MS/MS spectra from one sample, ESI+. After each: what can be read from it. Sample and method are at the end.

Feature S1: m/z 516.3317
10-30%: [81.0705 [C6H9+] 95.0859 [C7H11+] 105.0704 [C8H9+] 107.0859 [C8H11+] 109.1014 [C8H13+] 119.0858 [C9H11+] 121.1014 133.1013 145.1011 147.1169 [C11H15+] 149.0963 159.1169 161.0958 173.1326 [C13H17+] 175.1116 185.1327 [C14H17+] 201.1270 [C14H17O+] 203.1424 [C14H19O+] 467.2767 481.2885]
>30%: [219.1377 [C14H19O2+] 499.3042 [C30H43O6+]]
Result: Tentative composition C30H46NO6+. Estimated probability 0.80. Observed at 646 s.

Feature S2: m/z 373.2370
10-30%: [81.0705 [C6H9+] 93.0705 [C7H9+] 105.0703 [C8H9+] 109.1015 [C8H13+] 119.0857 [C9H11+] 121.1013 123.0805 133.1013 135.0805 145.1012 147.1167 [C11H15+] 157.1009 159.1167 161.0959 171.1165 [C13H15+] 281.1902 [C20H25O+] 313.2167 [C21H29O2+] 355.2268 [C23H31O3+]]
>30%: [95.0860 [C7H11+] 107.0859 [C8H11+] 341.2112 [C22H29O3+] 373.2366 [C23H33O4+ precursor]]
Result: Ion formula C23H33O4+; adduct and structure open. Estimated probability 1.00. Observed at 638 s.
Candidates, with the chance of each: Prorenoate, CC12CCC(=O)C=C1C1CC1C1C2CCC2(C)C1CCC2(O)CCC(=O)O as [M+H]+ 0.16; COC1CC2(O)C(C)C3C4(O)COC4CC(C)C3(C)C(=O)C(O)C(=C1C)C2(C)C as [M+H-2H2O]+ 0.12; COC1CC2(O)C(C)C3C4(O)COC4CC(O)C3(C)C(=O)C(C)C(=C1C)C2(C)C as [M+H-2H2O]+ 0.06; COC1C(=O)C2(C)C(OC)CC3OCC3(O)C2C(C)C2(O)CCC(C)=C1C2(C)C as [M+H-2H2O]+ 0.04; none of these 0.62

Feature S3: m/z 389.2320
10-30%: [81.0704 [C6H9+] 93.0704 [C7H9+] 109.0651 [C7H9O+] 109.1015 [C8H13+] 123.0807 145.1011 149.0962 159.1166 161.0959 171.1167 [C13H15+] 357.1680]
>30%: [95.0860 [C7H11+] 107.0859 [C8H11+] 119.0858 [C9H11+] 121.1013 133.1013 311.2006 [C21H27O2+] 339.1957 [C22H27O3+] 348.1859 357.2059 [C22H29O4+] 371.2221 [C23H31O4+] 389.2322 [C23H33O5+ precursor]]
Result: Ion formula C23H33O5+; adduct and structure open. Estimated probability 1.00. Observed at 599 s.

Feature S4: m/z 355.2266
<10%: [199.1119 [C14H15O+]]
10-30%: [81.0704 [C6H9+] 95.0860 [C7H11+] 105.0703 [C8H9+] 107.0859 [C8H11+] 109.1015 [C8H13+] 119.0857 [C9H11+] 121.1014 133.1013 135.0804 145.1010 157.1012 159.1168 171.1165 [C13H15+] 281.1534 [C19H21O2+] 295.1691 [C20H23O2+] 295.2054 [C21H27O+] 309.2205 [C22H29O+] 323.1640 323.2007 [C22H27O2+] 337.2159 [C23H29O2+]]
>30%: [355.2267 [C23H31O3+ precursor]]
Result: Ion formula C23H31O3+; adduct and structure open. Estimated probability 0.97. Observed at 637 s.

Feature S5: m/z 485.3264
10-30%: [81.0704 [C6H9+] 93.0704 [C7H9+] 95.0860 [C7H11+] 105.0703 [C8H9+] 107.0858 [C8H11+] 109.1015 [C8H13+] 119.0857 [C9H11+] 121.1014 133.1013 135.0805 135.1168 [C10H15+] 145.1011 147.1167 [C11H15+] 159.1169 161.0958 171.1165 [C13H15+] 173.1324 [C13H17+] 187.1116]
>30%: [177.1273 [C12H17O+] 201.1274 [C14H17O+] 371.2583 [C24H35O3+] 485.3249 [C30H45O5+ precursor]]
Result: Ion formula C30H45O5+; adduct and structure open. Estimated probability 1.00. Observed at 610 s.

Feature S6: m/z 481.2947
10-30%: [81.0705 [C6H9+] 93.0703 [C7H9+] 95.0860 [C7H11+] 105.0705 [C8H9+] 107.0859 [C8H11+] 109.0651 [C7H9O+] 109.1015 [C8H13+] 119.0857 [C9H11+] 121.1014 123.0806 133.1012 135.0806 145.1012 147.1165 [C11H15+] 149.0963 157.1015 159.1170 161.0959 175.1118 199.1116 [C14H15O+] 463.2843 [C30H39O4+]]
>30%: [481.2957 [C30H41O5+ precursor]]
Result: Tentative composition C30H41O5+. Estimated probability 0.88. Observed at 611 s.

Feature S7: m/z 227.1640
<10%: [81.0704 [C6H9+] 83.0861 [C6H11+] 93.0703 [C7H9+] 107.0858 [C8H11+] 121.1014 123.1170 [C9H15+] 135.1169 [C10H15+] 137.0961 [C9H13O+] 153.0909 [C9H13O2+] 169.1223 [C10H17O2+] 186.1853]
10-30%: [95.0860 [C7H11+] 111.0808 [C7H11O+] 125.0963 [C8H13O+] 139.0753 [C8H11O2+] 149.1325 [C11H17+] 151.1481 [C11H19+] 167.1430 [C11H19O+] 171.1016 [C9H15O3+] 195.1379 [C12H19O2+]]
>30%: [109.1015 [C8H13+] 227.1637 [C13H23O3+ precursor]]
Result: Ion formula C13H23O3+; adduct and structure open. Estimated probability 1.00. Observed at 583 s.

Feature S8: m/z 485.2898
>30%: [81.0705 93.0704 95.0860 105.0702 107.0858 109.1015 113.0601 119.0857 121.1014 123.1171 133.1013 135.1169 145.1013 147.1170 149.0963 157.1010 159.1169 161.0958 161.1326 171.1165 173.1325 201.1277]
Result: Unassigned. Observed at 642 s.

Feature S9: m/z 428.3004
10-30%: [95.0860 [C7H11+] 109.1014 [C8H13+] 119.0858 [C9H11+] 121.1013 133.1012 135.1168 [C10H15+] 147.1167 [C11H15+] 149.0961 161.0961 175.1117 193.1222 [C12H17O2+] 225.1477 [C13H21O3+] 235.1325 [C14H19O3+] 253.1426 [C14H21O4+] 263.2003 [C17H27O2+] 277.1800 291.1960 428.2965 [C23H42NO6+ precursor]]
>30%: [115.0392 [C5H7O3+] 249.1847 [C16H25O2+] 281.2109 [C17H29O3+] 309.2058 [C18H29O4+]]
Result: C23H42NO6+; most likely C23H38O6 as [M+NH4]+. No structure assigned. Estimated probability 0.87. Observed at 635 s.

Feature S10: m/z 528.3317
10-30%: [95.0859 [C7H11+] 107.0859 [C8H11+] 109.1016 [C8H13+] 119.0857 [C9H11+] 121.1013 133.1013 145.1012 147.1166 [C11H15+] 159.1164 173.1325 [C13H17+] 185.1324 [C14H17+] 286.2376 [C16H32NO3+] 447.2935 479.2822 528.3304 [C31H46NO6+ precursor]]
>30%: [244.1905 [C13H26NO3+] 269.0807 [C16H13O4+] 325.1434 [C20H21O4+] 367.1540 465.3000 [C30H41O4+] 493.2952 [C31H41O5+] 511.3090]
Result: Tentative composition C31H46NO6+. Estimated probability 0.72. Observed at 645 s.

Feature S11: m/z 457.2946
>30%: [81.0705 [C6H9+] 93.0703 [C7H9+] 95.0860 [C7H11+] 105.0703 [C8H9+] 107.0859 [C8H11+] 109.0652 [C7H9O+] 109.1015 [C8H13+] 119.0858 [C9H11+] 121.1012 123.1170 [C9H15+] 133.1014 135.0805 135.1168 [C10H15+] 145.1013 147.0801 [C10H11O+] 147.1166 [C11H15+] 149.0961 159.1168 161.0961 171.1166 [C13H15+] 173.1324 [C13H17+] 439.2904]
Result: Ion formula C28H41O5+; adduct and structure open. Estimated probability 0.99. Observed at 625 s.

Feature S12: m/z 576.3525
10-30%: [93.0703 [C7H9+] 95.0859 [C7H11+] 107.0859 [C8H11+] 109.1014 [C8H13+] 113.0601 [C6H9O2+] 119.0858 [C9H11+] 121.1013 131.0704 [C6H11O3+] 133.1012 145.1011 147.1169 [C11H15+] 159.1168 163.1116 [C11H15O+] 173.1324 [C13H17+] 185.1323 [C14H17+] 231.1375 [C15H19O2+] 498.2622 [C29H38O7+•]]
>30%: [171.1167 [C13H15+] 217.1223 [C14H17O2+] 277.1431 [C16H21O4+] 481.2961 [C30H41O5+] 541.3165 [C32H45O7+]]
Result: C32H50NO8+; most likely C32H46O8 as [M+NH4]+. No structure assigned. Estimated probability 0.97. Observed at 625 s.

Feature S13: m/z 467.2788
>30%: [81.0704 [C6H9+] 93.0704 [C7H9+] 95.0860 [C7H11+] 105.0702 [C8H9+] 107.0858 [C8H11+] 109.1015 [C8H13+] 119.0858 [C9H11+] 121.1014 123.0804 133.1012 135.0804 135.1168 [C10H15+] 145.1012 147.1166 [C11H15+] 149.0960 157.1009 159.1170 161.0960 171.1167 [C13H15+] 173.1324 [C13H17+] 201.1274 449.2605]
Result: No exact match. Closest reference: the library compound, C#CCOC(=O)C1(C)CCC2(C)CCC3(C)C(=C2C1)CC(=O)C1C2(C)CCC(OC(C)=O)C(C)(C)C2CCC13C ([M+H]+ 551.3731), shifted by -84.0939 (-C6H12). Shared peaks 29, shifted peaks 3. Likely C29H38O5, observed as [M+H]+. The link is tentative. Observed at 636 s.

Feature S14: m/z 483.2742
>30%: [81.0704 [C6H9+] 93.0704 [C7H9+] 95.0860 [C7H11+] 105.0703 [C8H9+] 107.0858 [C8H11+] 109.1015 [C8H13+] 119.0858 [C9H11+] 121.1014 123.0806 123.1170 [C9H15+] 133.1013 135.0805 135.1169 [C10H15+] 145.1011 147.1168 [C11H15+] 157.1012 159.1168 171.1167 [C13H15+] 173.1325 [C13H17+] 175.1118 187.1119 465.3002]
Result: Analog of 5-[5-(acetyloxymethyl)-1,2,4a-trimethyl-7-oxo-3,4,8,8a-tetrahydro-2H-naphthalen-1-yl]-3-methylpentanoic acid (CC(=O)OCC1=CC(=O)CC2C1(C)CCC(C)C2(C)CCC(C)CC(=O)O); mass difference +104.0262, +C7H4O. (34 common, 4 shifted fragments) That gives C29H38O6 ([M+H]+). The scaffold is a hypothesis. Observed at 624 s.

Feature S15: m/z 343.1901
10-30%: [81.0704 [C6H9+] 93.0703 [C7H9+] 95.0860 [C7H11+] 100.1124 105.0702 [C8H9+] 107.0859 [C8H11+] 117.0702 [C9H9+] 119.0858 [C9H11+] 133.1011 139.0752 [C8H11O2+] 157.1011 159.1167 185.1322 [C14H17+] 265.1588 [C19H21O+] 269.1537 [C18H21O2+] 325.2161 329.1743 [C20H25O4+]]
>30%: [131.0855 [C10H11+] 145.1010 283.1690 [C19H23O2+] 311.1643 [C20H23O3+] 343.1895 [C21H27O4+ precursor]]
Result: Ion formula C21H27O4+; adduct and structure open. Estimated probability 1.00. Observed at 616 s.

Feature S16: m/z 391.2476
10-30%: [149.0961 175.1117 285.1849 [C19H25O2+] 331.2270 [C21H31O3+] 341.2113 [C22H29O3+]]
>30%: [95.0860 [C7H11+] 107.0859 [C8H11+] 109.1016 [C8H13+] 115.0756 [C6H11O2+] 119.0858 [C9H11+] 121.1013 123.0807 133.1012 137.0962 [C9H13O+] 145.1012 149.0234 [C8H5O3+] 171.1165 [C13H15+] 189.1273 [C13H17O+] 299.2007 [C20H27O2+] 327.1957 [C21H27O3+] 359.2221 [C22H31O4+] 391.2461 [C23H35O5+ precursor]]
Result: Ion formula C23H35O5+; adduct and structure open. Estimated probability 1.00. Observed at 619 s.

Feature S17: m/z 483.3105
>30%: [81.0704 [C6H9+] 93.0705 [C7H9+] 95.0860 [C7H11+] 107.0859 [C8H11+] 109.1015 [C8H13+] 119.0858 [C9H11+] 121.1014 123.0806 133.1012 135.0804 145.1013 147.1169 [C11H15+] 149.0961 157.1010 159.1169 161.0961 171.1165 [C13H15+] 173.1325 [C13H17+] 201.1274 [C14H17O+] 256.1822 465.3014 483.3098 [C30H43O5+ precursor]]
Result: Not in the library, but it fragments like 11-Anhydro-16-oxoalisol A (CC(CC(O)C(O)C(C)(C)O)C1=C2C=CC3C4(C)CCC(=O)C(C)(C)C4CCC3(C)C2(C)CC1=O) offset by -4.0313 = -H4. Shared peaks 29, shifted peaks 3. Formula C30H42O5, [M+H]+. The scaffold is a hypothesis. Observed at 609 s.

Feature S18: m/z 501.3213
>30%: [81.0705 [C6H9+] 93.0704 [C7H9+] 95.0860 [C7H11+] 105.0703 [C8H9+] 107.0859 [C8H11+] 109.1015 [C8H13+] 119.0857 [C9H11+] 121.1014 123.1172 [C9H15+] 133.1013 135.0806 135.1167 [C10H15+] 145.1012 147.1169 [C11H15+] 159.1170 161.0959 163.1121 [C11H15O+] 171.1165 [C13H15+] 173.1324 [C13H17+] 201.1275 [C14H17O+] 236.1497 501.3229 [C30H45O6+ precursor]]
Result: Ion formula C30H45O6+; adduct and structure open. Estimated probability 0.99. Observed at 638 s.

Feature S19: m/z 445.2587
>30%: [81.0705 [C6H9+] 93.0703 [C7H9+] 95.0860 [C7H11+] 105.0703 [C8H9+] 107.0858 [C8H11+] 109.1015 [C8H13+] 119.0857 [C9H11+] 121.1013 123.0806 133.1012 135.0805 145.1013 147.1168 [C11H15+] 149.0960 157.1011 159.1168 161.0962 173.0959 185.0961 [C13H13O+] 187.1114 427.2446 445.2616 [C26H37O6+ precursor]]
Result: Ion formula C26H37O6+; adduct and structure open. Estimated probability 1.00. Observed at 596 s.

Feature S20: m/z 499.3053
10-30%: [81.0704 [C6H9+] 93.0703 [C7H9+] 105.0702 [C8H9+] 123.0806 135.0803 135.1168 [C10H15+] 149.0958 157.1013 171.1165 [C13H15+] 173.1323 [C13H17+] 187.1113 481.2915]
>30%: [95.0860 [C7H11+] 107.0859 [C8H11+] 109.1015 [C8H13+] 119.0858 [C9H11+] 121.1014 133.1012 145.1013 147.1169 [C11H15+] 159.1170 499.3040 [C30H43O6+ precursor]]
Result: Ion formula C30H43O6+; adduct and structure open. Estimated probability 1.00. Observed at 632 s.

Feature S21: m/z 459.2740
>30%: [81.0705 [C6H9+] 93.0704 [C7H9+] 95.0860 [C7H11+] 105.0703 [C8H9+] 107.0859 [C8H11+] 109.0652 [C7H9O+] 109.1015 [C8H13+] 119.0858 [C9H11+] 121.1014 123.0807 131.0856 [C10H11+] 133.1013 135.0805 145.1013 147.1170 [C11H15+] 149.0962 157.1012 159.1168 161.0963 173.0962 175.1118 459.2805]
Result: Ion formula C27H39O6+; adduct and structure open. Estimated probability 0.99. Observed at 593 s.

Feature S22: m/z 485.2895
>30%: [81.0705 [C6H9+] 93.0704 [C7H9+] 95.0860 [C7H11+] 105.0703 [C8H9+] 107.0859 [C8H11+] 109.1015 [C8H13+] 119.0858 [C9H11+] 121.1014 133.1013 135.0806 145.1011 147.1168 [C11H15+] 149.0961 159.1170 161.0961 163.1118 [C11H15O+] 173.1324 [C13H17+] 175.1118 177.1274 [C12H17O+] 189.1273 [C13H17O+] 201.1275 [C14H17O+] 371.2585 [C24H35O3+]]
Result: Ion formula C29H41O6+; adduct and structure open. Estimated probability 0.98. Observed at 608 s.

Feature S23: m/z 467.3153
10-30%: [81.0705 [C6H9+] 95.0860 [C7H11+] 109.1014 [C8H13+] 121.1014 135.0804 145.1011 147.1166 [C11H15+] 157.1012 159.1168 161.0960 171.1168 [C13H15+] 173.1325 [C13H17+] 175.1119 187.1116 189.1273 [C13H17O+] 201.1274 [C14H17O+] 449.2576]
>30%: [107.0859 [C8H11+] 119.0858 [C9H11+] 133.1013 203.1432 [C14H19O+] 467.3167 [C30H43O4+ precursor]]
Result: Ion formula C30H43O4+; adduct and structure open. Estimated probability 1.00. Observed at 628 s.

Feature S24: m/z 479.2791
<10%: [81.0706 [C6H9+] 93.0703 [C7H9+] 105.0704 [C8H9+] 109.0652 [C7H9O+] 109.1015 [C8H13+] 121.1014 123.0806 133.1014 145.1012 147.1171 [C11H15+] 157.1013 159.1168 161.0963 171.1172 [C13H15+] 173.1328 [C13H17+] 175.1116 185.1320 [C14H17+]]
10-30%: [95.0860 [C7H11+] 107.0859 [C8H11+] 119.0858 [C9H11+] 461.2677 [C30H37O4+]]
>30%: [479.2780 [C30H39O5+ precursor]]
Result: Tentative composition C30H39O5+. Estimated probability 0.86. Observed at 647 s.

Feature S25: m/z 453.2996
10-30%: [81.0705 [C6H9+] 93.0705 [C7H9+] 105.0703 [C8H9+] 109.1015 [C8H13+] 119.0857 [C9H11+] 121.1013 133.1012 135.0805 145.1013 147.1171 [C11H15+] 159.1168 161.0957 171.1170 [C13H15+] 173.0958 173.1326 [C13H17+] 175.1119 201.1274 [C14H17O+] 203.1069 [C13H15O2+] 435.2980]
>30%: [95.0860 [C7H11+] 107.0858 [C8H11+] 453.2994 [C29H41O4+ precursor]]
Result: Ion formula C29H41O4+; adduct and structure open. Estimated probability 0.98. Observed at 642 s.

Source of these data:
Source given for the study: environmental samples
MS platform: Q Exactive
Preparation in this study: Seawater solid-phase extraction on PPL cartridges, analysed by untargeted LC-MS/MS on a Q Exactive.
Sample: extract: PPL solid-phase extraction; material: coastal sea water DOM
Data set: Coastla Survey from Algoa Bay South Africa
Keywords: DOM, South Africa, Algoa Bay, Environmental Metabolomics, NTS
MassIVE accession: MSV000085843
